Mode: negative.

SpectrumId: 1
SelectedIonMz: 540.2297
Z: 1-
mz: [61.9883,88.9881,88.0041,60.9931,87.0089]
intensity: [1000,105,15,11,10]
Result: Level 4: C22H38NO14-. Collision energy 27.5.
Annotated peaks: 88.9881 C2HO4-

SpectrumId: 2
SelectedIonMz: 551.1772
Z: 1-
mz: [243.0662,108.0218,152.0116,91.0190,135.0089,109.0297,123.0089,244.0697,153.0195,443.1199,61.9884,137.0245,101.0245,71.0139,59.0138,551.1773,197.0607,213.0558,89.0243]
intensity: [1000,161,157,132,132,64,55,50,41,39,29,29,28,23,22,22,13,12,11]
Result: Likely formula C26H32O13 ([M-H]-, ion C26H31O13-). Estimated probability 1.00. Collision energy 27.5.
Annotated peaks: 108.0218 C6H4O2-•; 109.0297 C6H5O2-; 152.0116 C7H4O4-•; 153.0195 C7H5O4-; 243.0662 C14H11O4-; 551.1773 C26H31O13- precursor
Possible structures for C26H32O13 [M-H]- (probability): benzyl 2-neohesperidosyloxy-6-hydroxybenzoate, CC1OC(OC2C(Oc3cccc(O)c3C(=O)OCc3ccccc3)OC(CO)C(O)C2O)C(O)C(O)C1O 0.07; CC1OC(OCC2OC(Oc3ccc(C(=O)OCc4ccccc4)c(O)c3)C(O)C(O)C2O)C(O)C(O)C1O (in silico) 0.03; something else 0.90

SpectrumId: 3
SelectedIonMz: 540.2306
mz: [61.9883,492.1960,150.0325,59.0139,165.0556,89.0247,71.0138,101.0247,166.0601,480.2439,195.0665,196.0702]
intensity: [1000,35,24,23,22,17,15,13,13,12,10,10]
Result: No annotation. Collision energy 27.5.

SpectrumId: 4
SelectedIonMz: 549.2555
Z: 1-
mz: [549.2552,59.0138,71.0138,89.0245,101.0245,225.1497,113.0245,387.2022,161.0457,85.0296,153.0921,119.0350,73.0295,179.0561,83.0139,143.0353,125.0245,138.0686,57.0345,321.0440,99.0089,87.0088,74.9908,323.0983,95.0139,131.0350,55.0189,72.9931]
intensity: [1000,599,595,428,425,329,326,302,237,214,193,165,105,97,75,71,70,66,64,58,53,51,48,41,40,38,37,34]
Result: Level 3: related to the [M+HCOO]- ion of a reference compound, CC(C=CC1(O)C(C)CC(=O)CC1(C)C)OC1OC(COC2OCC(O)C(O)C2O)C(O)C(O)C1O, with -O (-15.9949 Da). (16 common, 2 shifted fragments) That gives C24H40O11 ([M+HCOO]-). The scaffold is a hypothesis. Collision energy 27.5.
Annotated peaks: 55.0189 C3H3O-; 57.0345 C3H5O-; 59.0138 C2H3O2-; 71.0138 C3H3O2-; 73.0295 C3H5O2-; 83.0139 C4H3O2-; 85.0296 C4H5O2-; 89.0245 C3H5O3-; 99.0089 C4H3O3-; 101.0245 C4H5O3-; 113.0245 C5H5O3-; 125.0245 C6H5O3-; 138.0686 C8H10O2-•; 153.0921 C9H13O2-; 225.1497 C13H21O3-; 549.2552 C25H41O13- precursor

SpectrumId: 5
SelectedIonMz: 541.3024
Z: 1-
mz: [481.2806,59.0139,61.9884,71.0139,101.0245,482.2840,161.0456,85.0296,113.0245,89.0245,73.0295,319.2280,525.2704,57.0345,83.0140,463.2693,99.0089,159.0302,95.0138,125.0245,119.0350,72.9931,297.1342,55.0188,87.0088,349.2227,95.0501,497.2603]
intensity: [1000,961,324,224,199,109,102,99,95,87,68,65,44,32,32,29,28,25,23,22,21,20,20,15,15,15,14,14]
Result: Composition C28H45O10-; not identified further. Estimated probability 0.99. Collision energy 27.5.
Annotated peaks: 59.0139 C2H3O2-; 71.0139 C3H3O2-; 73.0295 C3H5O2-; 85.0296 C4H5O2-; 89.0245 C3H5O3-; 101.0245 C4H5O3-; 113.0245 C5H5O3-; 161.0456 C6H9O5-; 319.2280 C20H31O3-; 481.2806 C26H41O8- (loss of C2H4O2); 525.2704 C27H41O10- (loss of CH4)

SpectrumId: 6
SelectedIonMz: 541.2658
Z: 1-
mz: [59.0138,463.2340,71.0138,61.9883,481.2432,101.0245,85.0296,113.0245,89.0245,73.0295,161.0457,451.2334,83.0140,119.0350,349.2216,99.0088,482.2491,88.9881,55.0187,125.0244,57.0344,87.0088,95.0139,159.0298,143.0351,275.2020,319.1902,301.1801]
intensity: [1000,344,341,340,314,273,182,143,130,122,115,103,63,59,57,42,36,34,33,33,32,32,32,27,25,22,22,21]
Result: Composition C27H41O11-; not identified further. Estimated probability 0.97. Collision energy 27.5.
Annotated peaks: 59.0138 C2H3O2-; 71.0138 C3H3O2-; 73.0295 C3H5O2-; 83.0140 C4H3O2-; 85.0296 C4H5O2-; 89.0245 C3H5O3-; 99.0088 C4H3O3-; 101.0245 C4H5O3-; 113.0245 C5H5O3-; 119.0350 C4H7O4-; 161.0457 C6H9O5-; 463.2340 C25H35O8- (loss of C2H6O3)

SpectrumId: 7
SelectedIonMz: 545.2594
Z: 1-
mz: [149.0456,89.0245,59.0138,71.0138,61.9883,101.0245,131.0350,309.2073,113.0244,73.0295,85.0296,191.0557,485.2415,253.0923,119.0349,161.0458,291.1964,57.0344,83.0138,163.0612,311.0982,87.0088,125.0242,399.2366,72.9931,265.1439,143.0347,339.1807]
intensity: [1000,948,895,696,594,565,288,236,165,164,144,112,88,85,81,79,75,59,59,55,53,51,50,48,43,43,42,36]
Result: Composition C26H41O12-; not identified further. Estimated probability 0.99. Collision energy 27.5.
Annotated peaks: 57.0344 C3H5O-; 59.0138 C2H3O2-; 71.0138 C3H3O2-; 72.9931 C2HO3-; 73.0295 C3H5O2-; 83.0138 C4H3O2-; 85.0296 C4H5O2-; 87.0088 C3H3O3-; 89.0245 C3H5O3-; 101.0245 C4H5O3-; 113.0244 C5H5O3-; 119.0349 C4H7O4-; 125.0242 C6H5O3-; 131.0350 C5H7O4-; 143.0347 C6H7O4-; 149.0456 C5H9O5-; 161.0458 C6H9O5-; 163.0612 C6H11O5-; 191.0557 C7H11O6-; 291.1964 C18H27O3-; 309.2073 C18H29O4-; 311.0982 C11H19O10-; 485.2415 C24H37O10- (loss of C2H4O2)

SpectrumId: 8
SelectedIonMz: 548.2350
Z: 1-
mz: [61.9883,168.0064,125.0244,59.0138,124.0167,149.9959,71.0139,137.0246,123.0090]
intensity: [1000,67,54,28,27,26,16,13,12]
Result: Ion formula probably C24H38NO13-. Estimated probability 0.57. Collision energy 27.5.
Annotated peaks: 125.0244 C6H5O3-

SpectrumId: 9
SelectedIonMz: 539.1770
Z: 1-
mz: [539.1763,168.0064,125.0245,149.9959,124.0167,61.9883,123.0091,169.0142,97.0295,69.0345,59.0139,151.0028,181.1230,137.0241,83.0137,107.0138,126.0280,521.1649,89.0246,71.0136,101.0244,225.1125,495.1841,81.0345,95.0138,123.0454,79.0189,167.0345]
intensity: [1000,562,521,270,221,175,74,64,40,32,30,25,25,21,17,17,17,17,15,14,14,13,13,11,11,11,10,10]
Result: Composition C25H31O13-; not identified further. Estimated probability 1.00. Collision energy 27.5.
Annotated peaks: 59.0139 C2H3O2-; 69.0345 C4H5O-; 97.0295 C5H5O2-; 124.0167 C6H4O3-•; 125.0245 C6H5O3-; 168.0064 C7H4O5-•; 169.0142 C7H5O5-; 181.1230 C11H17O2-; 539.1763 C25H31O13- precursor

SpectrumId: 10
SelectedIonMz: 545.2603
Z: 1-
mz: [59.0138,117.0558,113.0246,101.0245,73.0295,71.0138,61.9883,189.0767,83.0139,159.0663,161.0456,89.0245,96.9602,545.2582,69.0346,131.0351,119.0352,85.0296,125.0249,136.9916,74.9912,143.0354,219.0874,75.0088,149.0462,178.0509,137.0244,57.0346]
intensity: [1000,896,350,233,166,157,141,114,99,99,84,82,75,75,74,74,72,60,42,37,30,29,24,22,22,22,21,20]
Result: Composition C26H41O12-; not identified further. Estimated probability 0.99. Collision energy 27.5.
Annotated peaks: 59.0138 C2H3O2-; 69.0346 C4H5O-; 71.0138 C3H3O2-; 73.0295 C3H5O2-; 83.0139 C4H3O2-; 85.0296 C4H5O2-; 89.0245 C3H5O3-; 101.0245 C4H5O3-; 113.0246 C5H5O3-; 117.0558 C5H9O3-; 119.0352 C4H7O4-; 125.0249 C6H5O3-; 131.0351 C5H7O4-; 159.0663 C7H11O4-; 161.0456 C6H9O5-; 189.0767 C8H13O5-; 545.2582 C26H41O12- precursor

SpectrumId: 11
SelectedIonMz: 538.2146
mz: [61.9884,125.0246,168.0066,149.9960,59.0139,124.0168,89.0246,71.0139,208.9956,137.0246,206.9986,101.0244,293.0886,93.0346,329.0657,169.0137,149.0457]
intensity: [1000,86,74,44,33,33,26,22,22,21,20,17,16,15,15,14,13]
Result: No confident match or formula. Collision energy 27.5.

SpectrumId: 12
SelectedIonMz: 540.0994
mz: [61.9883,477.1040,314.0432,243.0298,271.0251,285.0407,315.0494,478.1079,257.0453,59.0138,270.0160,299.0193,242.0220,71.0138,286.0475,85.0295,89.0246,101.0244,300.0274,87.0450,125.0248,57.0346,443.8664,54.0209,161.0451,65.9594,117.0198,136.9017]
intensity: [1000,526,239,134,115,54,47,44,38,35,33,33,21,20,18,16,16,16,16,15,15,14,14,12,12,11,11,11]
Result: Not annotated. Collision energy 27.5.

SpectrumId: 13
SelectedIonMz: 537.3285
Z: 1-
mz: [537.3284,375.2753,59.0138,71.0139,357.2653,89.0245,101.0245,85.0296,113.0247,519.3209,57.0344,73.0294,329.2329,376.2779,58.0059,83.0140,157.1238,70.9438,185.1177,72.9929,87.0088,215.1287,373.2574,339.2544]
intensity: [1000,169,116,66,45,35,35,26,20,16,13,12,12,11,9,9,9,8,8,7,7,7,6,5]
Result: Likely formula C26H50O11 ([M-H]-, ion C26H49O11-). Estimated probability 0.99. Collision energy 27.5.
Annotated peaks: 57.0344 C3H5O-; 59.0138 C2H3O2-; 71.0139 C3H3O2-; 72.9929 C2HO3-; 73.0294 C3H5O2-; 83.0140 C4H3O2-; 85.0296 C4H5O2-; 87.0088 C3H3O3-; 89.0245 C3H5O3-; 101.0245 C4H5O3-; 113.0247 C5H5O3-; 157.1238 C9H17O2-; 215.1287 C11H19O4-; 357.2653 C20H37O5-; 375.2753 C20H39O6-; 537.3284 C26H49O11- precursor

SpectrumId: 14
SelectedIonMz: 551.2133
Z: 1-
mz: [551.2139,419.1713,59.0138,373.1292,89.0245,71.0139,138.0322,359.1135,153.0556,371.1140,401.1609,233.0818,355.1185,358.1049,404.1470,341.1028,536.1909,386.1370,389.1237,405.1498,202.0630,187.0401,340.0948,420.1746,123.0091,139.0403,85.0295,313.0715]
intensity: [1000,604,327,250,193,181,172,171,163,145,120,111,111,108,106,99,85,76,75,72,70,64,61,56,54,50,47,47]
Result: Likely formula C27H36O12 ([M-H]-, ion C27H35O12-). Class: Lignan glycosides. Estimated probability 1.00. Collision energy 27.5.
Annotated peaks: 59.0138 C2H3O2-; 71.0139 C3H3O2-; 85.0295 C4H5O2-; 89.0245 C3H5O3-; 138.0322 C7H6O3-•; 139.0403 C7H7O3-; 153.0556 C8H9O3-; 187.0401 C11H7O3-; 233.0818 C13H13O4-; 355.1185 C20H19O6-; 359.1135 C19H19O7-; 371.1140 C20H19O7-; 373.1292 C20H21O7-; 386.1370 C21H22O7-•; 401.1609 C22H25O7-; 419.1713 C22H27O8-; 536.1909 C26H32O12-•; 551.2139 C27H35O12- precursor

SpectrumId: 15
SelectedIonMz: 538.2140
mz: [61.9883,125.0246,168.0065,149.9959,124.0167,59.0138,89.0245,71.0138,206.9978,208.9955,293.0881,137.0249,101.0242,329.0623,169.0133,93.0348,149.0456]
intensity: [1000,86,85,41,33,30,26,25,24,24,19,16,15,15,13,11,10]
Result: No annotation. Collision energy 27.5.

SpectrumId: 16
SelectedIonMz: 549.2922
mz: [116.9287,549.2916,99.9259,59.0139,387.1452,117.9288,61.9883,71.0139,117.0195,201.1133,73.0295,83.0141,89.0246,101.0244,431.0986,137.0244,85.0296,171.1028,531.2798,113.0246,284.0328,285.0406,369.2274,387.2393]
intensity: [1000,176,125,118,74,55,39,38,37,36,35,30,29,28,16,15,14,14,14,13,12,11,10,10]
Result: Not annotated. Collision energy 27.5.

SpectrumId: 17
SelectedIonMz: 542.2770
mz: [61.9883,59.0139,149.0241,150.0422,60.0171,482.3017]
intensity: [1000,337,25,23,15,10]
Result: No annotation. Collision energy 27.5.

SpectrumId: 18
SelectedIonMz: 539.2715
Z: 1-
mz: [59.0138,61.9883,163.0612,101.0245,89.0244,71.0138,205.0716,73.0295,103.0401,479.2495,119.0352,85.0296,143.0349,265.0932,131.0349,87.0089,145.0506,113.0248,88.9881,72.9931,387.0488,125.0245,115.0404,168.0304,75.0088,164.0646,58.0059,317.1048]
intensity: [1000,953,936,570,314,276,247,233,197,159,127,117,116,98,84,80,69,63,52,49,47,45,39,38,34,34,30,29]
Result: Composition C24H43O13-; not identified further. Class: Fatty Acyls. Estimated probability 1.00. Collision energy 27.5.
Annotated peaks: 59.0138 C2H3O2-; 71.0138 C3H3O2-; 72.9931 C2HO3-; 73.0295 C3H5O2-; 85.0296 C4H5O2-; 87.0089 C3H3O3-; 88.9881 C2HO4-; 89.0244 C3H5O3-; 101.0245 C4H5O3-; 103.0401 C4H7O3-; 113.0248 C5H5O3-; 119.0352 C4H7O4-; 125.0245 C6H5O3-; 131.0349 C5H7O4-; 143.0349 C6H7O4-; 145.0506 C6H9O4-; 163.0612 C6H11O5-; 205.0716 C8H13O6-; 265.0932 C10H17O8-; 479.2495 C22H39O11- (loss of C2H4O2)

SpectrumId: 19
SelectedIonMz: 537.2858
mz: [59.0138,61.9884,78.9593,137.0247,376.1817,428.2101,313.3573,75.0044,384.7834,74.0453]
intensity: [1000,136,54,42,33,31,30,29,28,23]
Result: Not annotated. Collision energy 27.5.

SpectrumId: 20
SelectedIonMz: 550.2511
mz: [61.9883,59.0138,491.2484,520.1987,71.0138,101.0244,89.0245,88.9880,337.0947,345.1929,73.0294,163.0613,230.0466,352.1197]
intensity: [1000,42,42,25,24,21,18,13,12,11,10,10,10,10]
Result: Unassigned. Collision energy 27.5.

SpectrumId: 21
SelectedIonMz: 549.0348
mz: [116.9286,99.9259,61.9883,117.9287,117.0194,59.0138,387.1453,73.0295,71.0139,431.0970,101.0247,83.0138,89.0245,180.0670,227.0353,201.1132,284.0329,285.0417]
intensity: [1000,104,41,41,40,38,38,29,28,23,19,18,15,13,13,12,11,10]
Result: Not annotated. Collision energy 27.5.

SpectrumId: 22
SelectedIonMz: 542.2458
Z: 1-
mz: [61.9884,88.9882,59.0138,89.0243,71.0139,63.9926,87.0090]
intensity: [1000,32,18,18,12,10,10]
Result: Precursor ion composition C22H40NO14-; no structure assigned. Collision energy 27.5.

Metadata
Source given for the study: Laurus nobilis
Acquired on: Q Exactive
Title: Reference metabolome of Laurus nobilis, several tissues, redundant spectra removed
